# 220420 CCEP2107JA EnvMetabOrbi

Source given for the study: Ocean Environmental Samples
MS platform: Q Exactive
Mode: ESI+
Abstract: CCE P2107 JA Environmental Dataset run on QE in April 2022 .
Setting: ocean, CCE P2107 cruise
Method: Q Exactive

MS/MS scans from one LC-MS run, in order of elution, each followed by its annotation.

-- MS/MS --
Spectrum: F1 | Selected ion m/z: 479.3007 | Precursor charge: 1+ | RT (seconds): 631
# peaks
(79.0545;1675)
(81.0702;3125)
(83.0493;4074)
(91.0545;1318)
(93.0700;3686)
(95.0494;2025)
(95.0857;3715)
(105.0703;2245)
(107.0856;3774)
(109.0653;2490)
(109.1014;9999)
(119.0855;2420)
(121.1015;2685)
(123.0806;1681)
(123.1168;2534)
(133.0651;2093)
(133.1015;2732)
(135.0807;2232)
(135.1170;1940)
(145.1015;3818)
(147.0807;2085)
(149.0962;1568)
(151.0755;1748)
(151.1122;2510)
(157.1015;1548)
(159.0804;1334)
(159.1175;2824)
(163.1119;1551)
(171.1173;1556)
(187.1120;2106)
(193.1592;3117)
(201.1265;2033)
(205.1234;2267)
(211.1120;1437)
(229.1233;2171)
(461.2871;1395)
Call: Fragment formulas: 145.1015 C11H13+, 109.1014 C8H13+, 107.0856 C8H11+, 83.0493 C5H7O+. Ion formula C27H43O7+; adduct and structure open. (p = 1.00)

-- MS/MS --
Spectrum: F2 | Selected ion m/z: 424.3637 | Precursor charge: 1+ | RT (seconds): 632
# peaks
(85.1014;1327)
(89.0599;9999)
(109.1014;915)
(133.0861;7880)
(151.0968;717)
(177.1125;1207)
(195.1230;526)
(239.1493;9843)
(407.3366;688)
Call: Peaks explained: 239.1493 C10H23O6+, 109.1014 C8H13+, 85.1014 C6H13+. [M+NH4]+ of C22H46O6: Laureth-5, CCCCCCCCCCCCOCCOCCOCCOCCOCCO, or an isomer much like it. Class: Organooxygen compounds. (p = 0.91).
Candidates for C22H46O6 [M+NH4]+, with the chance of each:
  Laureth-5, CCCCCCCCCCCCOCCOCCOCCOCCOCCO, p=39%
  none of these, p=61%

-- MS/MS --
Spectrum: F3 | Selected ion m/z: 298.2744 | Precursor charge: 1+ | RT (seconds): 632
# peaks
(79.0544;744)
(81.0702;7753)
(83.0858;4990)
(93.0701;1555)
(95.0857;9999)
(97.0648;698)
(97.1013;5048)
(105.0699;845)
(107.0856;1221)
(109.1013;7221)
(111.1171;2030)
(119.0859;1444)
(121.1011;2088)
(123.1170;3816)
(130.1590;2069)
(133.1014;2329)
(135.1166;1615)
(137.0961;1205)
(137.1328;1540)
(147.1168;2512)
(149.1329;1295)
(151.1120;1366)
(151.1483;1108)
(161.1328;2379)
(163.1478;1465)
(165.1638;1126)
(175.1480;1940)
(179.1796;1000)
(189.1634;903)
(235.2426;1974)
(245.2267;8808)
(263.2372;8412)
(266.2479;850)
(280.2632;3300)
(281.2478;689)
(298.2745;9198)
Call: Peaks explained: 263.2372 C18H31O+, 245.2267 C18H29+, 109.1013 C8H13+, 97.1013 C7H13+, 95.0857 C7H11+, 81.0702 C6H9+. Ion formula C18H36NO2+; adduct and structure open. (p = 1.00)

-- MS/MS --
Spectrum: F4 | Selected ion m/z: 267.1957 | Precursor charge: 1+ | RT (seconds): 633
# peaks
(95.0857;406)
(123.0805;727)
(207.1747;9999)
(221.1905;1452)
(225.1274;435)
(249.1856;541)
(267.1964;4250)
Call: Fragments: 249.1856 C16H25O2+, 221.1905 C15H25O+, 207.1747 C14H23O+, 123.0805 C8H11O+. Ion formula C16H27O3+; adduct and structure open. (p = 1.00)

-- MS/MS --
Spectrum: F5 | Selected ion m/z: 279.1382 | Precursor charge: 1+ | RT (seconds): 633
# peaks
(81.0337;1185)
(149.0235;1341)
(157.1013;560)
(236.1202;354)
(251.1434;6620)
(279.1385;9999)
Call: Tentative composition C19H19O2+. (p = 0.75)

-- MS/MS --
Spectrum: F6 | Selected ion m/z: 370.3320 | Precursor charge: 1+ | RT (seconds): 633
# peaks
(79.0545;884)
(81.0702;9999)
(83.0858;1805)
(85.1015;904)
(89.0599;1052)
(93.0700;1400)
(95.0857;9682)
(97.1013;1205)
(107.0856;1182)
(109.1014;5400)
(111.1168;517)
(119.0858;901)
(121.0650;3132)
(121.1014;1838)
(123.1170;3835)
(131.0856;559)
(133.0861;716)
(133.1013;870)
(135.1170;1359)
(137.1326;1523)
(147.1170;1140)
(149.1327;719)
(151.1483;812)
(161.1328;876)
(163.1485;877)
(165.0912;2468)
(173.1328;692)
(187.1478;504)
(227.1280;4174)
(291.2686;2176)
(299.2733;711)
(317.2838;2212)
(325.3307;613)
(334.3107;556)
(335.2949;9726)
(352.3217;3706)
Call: Peaks explained: 335.2949 C22H39O2+, 109.1014 C8H13+, 95.0857 C7H11+, 81.0702 C6H9+. Ion formula C22H44NO3+; adduct and structure open. (p = 0.99)

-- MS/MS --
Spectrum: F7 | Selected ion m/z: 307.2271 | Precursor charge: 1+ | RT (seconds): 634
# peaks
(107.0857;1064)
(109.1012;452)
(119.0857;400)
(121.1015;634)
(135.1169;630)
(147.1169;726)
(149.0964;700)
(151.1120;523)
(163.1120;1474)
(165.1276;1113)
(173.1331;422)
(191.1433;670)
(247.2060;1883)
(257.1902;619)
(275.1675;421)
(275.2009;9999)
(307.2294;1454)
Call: Assigned ions: 275.2009 C18H27O2+, 247.2060 C17H27O+. C19H31O3+; most likely C19H30O3 as [M+H]+. No structure assigned. (p = 0.92)

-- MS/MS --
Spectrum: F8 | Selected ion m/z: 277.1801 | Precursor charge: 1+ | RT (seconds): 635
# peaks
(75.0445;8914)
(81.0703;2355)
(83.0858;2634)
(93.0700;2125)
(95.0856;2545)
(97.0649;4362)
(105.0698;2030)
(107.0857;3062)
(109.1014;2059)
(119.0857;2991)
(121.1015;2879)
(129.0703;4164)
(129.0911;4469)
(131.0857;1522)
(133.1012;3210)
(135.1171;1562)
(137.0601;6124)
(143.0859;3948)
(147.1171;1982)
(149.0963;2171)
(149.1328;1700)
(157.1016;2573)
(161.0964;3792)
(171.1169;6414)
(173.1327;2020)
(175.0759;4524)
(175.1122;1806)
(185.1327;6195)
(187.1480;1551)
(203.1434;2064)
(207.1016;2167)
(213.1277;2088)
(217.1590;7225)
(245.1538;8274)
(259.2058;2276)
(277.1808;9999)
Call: Assigned ions: 245.1538 C16H21O2+, 217.1590 C15H21O+, 75.0445 C3H7O2+. Ion formula C17H25O3+; adduct and structure open. (p = 1.00)

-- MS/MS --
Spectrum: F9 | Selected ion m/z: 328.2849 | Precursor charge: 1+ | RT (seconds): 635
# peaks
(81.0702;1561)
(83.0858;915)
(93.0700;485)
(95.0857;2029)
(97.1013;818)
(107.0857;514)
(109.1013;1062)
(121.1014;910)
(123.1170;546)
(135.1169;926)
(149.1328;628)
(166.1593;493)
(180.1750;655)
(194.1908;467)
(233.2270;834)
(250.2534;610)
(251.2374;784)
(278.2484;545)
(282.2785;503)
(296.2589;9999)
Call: Fragment formulas: 296.2589 C18H34NO2+, 95.0857 C7H11+, 81.0702 C6H9+. C19H38NO3+; most likely C19H37NO3 as [M+H]+. No structure assigned. (p = 0.75)

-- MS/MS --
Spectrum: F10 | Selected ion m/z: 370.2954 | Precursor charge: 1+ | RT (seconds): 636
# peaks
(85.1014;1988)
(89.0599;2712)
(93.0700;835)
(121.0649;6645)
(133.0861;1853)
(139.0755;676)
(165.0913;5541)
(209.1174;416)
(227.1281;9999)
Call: Fragments: 227.1281 C12H19O4+, 165.0913 C10H13O2+, 139.0755 C8H11O2+, 121.0649 C8H9O+, 93.0700 C7H9+, 85.1014 C6H13+. C21H40NO4+; most likely C21H36O4 as [M+NH4]+. No structure assigned. (p = 0.99).
Candidates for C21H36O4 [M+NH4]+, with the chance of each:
  CCCCCCC(C)(C)c1ccc(OCCOCCOCCO)cc1, p=29%
  none of these, p=71%

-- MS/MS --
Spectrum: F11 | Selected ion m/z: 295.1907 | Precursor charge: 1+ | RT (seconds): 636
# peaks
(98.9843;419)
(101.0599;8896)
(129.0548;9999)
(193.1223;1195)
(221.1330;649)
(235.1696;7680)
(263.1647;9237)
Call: Peaks explained: 263.1647 C16H23O3+, 129.0548 C6H9O3+. C17H27O4+; most likely C17H26O4 as [M+H]+. No structure assigned. (p = 0.95)

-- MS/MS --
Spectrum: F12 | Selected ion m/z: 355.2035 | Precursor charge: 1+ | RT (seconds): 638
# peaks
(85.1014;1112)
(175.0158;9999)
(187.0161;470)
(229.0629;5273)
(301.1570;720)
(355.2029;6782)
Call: Assigned ions: 301.1570 C15H26O4P+, 229.0629 C10H14O4P+, 187.0161 C7H8O4P+, 175.0158 C6H8O4P+, 85.1014 C6H13+. C19H32O4P+; most likely C19H31O4P as [M+H]+. No structure assigned. (p = 0.93)

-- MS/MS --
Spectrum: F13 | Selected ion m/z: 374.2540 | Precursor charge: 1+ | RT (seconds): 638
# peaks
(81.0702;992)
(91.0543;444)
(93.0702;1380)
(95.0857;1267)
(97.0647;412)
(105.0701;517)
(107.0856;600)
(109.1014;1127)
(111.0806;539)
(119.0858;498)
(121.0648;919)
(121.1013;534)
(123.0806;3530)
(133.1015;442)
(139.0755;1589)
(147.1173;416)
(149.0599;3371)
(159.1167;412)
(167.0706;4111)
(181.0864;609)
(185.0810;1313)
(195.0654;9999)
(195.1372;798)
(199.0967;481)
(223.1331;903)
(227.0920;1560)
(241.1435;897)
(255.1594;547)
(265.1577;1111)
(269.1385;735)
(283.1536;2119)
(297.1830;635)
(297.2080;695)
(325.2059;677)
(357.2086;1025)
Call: Peaks explained: 195.0654 C10H11O4+, 167.0706 C9H11O3+. C19H36NO6+; most likely C19H32O6 as [M+NH4]+. No structure assigned. (p = 0.98)

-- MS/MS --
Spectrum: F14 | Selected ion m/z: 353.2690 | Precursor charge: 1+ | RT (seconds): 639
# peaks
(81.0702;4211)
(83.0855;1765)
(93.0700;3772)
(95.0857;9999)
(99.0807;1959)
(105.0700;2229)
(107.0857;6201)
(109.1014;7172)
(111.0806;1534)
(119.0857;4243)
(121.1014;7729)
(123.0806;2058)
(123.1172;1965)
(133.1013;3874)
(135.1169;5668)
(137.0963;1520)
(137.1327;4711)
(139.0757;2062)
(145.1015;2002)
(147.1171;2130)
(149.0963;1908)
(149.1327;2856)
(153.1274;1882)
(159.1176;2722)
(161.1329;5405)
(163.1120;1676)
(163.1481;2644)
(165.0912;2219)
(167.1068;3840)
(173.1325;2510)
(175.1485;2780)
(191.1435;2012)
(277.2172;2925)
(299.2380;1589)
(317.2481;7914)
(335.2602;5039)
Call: Peaks explained: 317.2481 C21H33O2+, 95.0857 C7H11+. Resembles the [M+H]+ spectrum of FA 18:2;O (m/z 297.2424); the precursor differs by +C3H4O. That gives C21H36O4 ([M+H]+). The scaffold is a hypothesis.

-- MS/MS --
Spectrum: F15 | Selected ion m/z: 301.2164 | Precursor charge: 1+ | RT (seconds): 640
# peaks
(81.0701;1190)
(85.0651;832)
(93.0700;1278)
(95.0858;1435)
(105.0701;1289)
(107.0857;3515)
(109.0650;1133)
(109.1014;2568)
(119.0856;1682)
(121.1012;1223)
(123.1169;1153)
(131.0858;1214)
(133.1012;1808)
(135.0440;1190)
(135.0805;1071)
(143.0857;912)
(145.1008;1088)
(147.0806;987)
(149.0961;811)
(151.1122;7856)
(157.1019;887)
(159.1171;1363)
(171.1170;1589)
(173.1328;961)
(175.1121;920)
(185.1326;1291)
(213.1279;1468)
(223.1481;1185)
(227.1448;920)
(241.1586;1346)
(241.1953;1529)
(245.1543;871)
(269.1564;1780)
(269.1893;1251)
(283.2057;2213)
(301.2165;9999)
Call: Peaks explained: 283.2057 C20H27O+, 151.1122 C10H15O+, 133.1012 C10H13+, 119.0856 C9H11+, 109.1014 C8H13+, 107.0857 C8H11+. Ion formula C20H29O2+; adduct and structure open. (p = 1.00)

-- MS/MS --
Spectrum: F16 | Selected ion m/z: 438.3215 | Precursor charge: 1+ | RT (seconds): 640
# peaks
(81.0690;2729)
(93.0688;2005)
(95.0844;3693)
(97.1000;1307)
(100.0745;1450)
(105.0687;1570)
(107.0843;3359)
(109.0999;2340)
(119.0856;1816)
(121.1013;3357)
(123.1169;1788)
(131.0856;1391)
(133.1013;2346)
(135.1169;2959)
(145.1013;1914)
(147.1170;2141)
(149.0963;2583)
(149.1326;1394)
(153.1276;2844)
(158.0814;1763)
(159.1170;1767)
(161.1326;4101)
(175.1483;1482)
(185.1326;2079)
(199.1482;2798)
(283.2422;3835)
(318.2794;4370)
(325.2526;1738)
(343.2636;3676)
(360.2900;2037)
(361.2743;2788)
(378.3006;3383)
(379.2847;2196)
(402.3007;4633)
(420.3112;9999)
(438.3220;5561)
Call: Fragment formulas: 420.3112 C25H42NO4+, 402.3007 C25H40NO3+. Ion formula C25H44NO5+; adduct and structure open. (p = 0.99)

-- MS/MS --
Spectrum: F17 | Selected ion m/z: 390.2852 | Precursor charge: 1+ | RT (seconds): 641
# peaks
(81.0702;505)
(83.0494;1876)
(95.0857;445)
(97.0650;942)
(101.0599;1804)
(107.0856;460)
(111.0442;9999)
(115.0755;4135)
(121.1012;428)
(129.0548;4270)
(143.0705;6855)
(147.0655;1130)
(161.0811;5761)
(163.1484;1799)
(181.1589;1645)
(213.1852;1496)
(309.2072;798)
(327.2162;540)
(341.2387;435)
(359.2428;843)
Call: Assigned ions: 161.0811 C7H13O4+, 143.0705 C7H11O3+, 111.0442 C6H7O2+. C20H40NO6+; most likely C20H36O6 as [M+NH4]+. No structure assigned. (p = 1.00)

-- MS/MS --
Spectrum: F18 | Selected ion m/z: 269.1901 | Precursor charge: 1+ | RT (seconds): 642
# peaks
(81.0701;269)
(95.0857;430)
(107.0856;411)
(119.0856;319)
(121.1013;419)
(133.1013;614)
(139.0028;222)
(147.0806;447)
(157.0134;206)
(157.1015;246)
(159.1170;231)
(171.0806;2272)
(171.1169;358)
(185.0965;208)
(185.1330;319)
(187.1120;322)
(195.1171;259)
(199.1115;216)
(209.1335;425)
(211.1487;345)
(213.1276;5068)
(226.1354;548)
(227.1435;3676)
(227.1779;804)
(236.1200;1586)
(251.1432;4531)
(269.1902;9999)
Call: Fragments: 227.1435 C16H19O+, 213.1276 C15H17O+, 171.0806 C12H11O+, 133.1013 C10H13+. Ion formula C19H25O+; adduct and structure open. (p = 1.00)
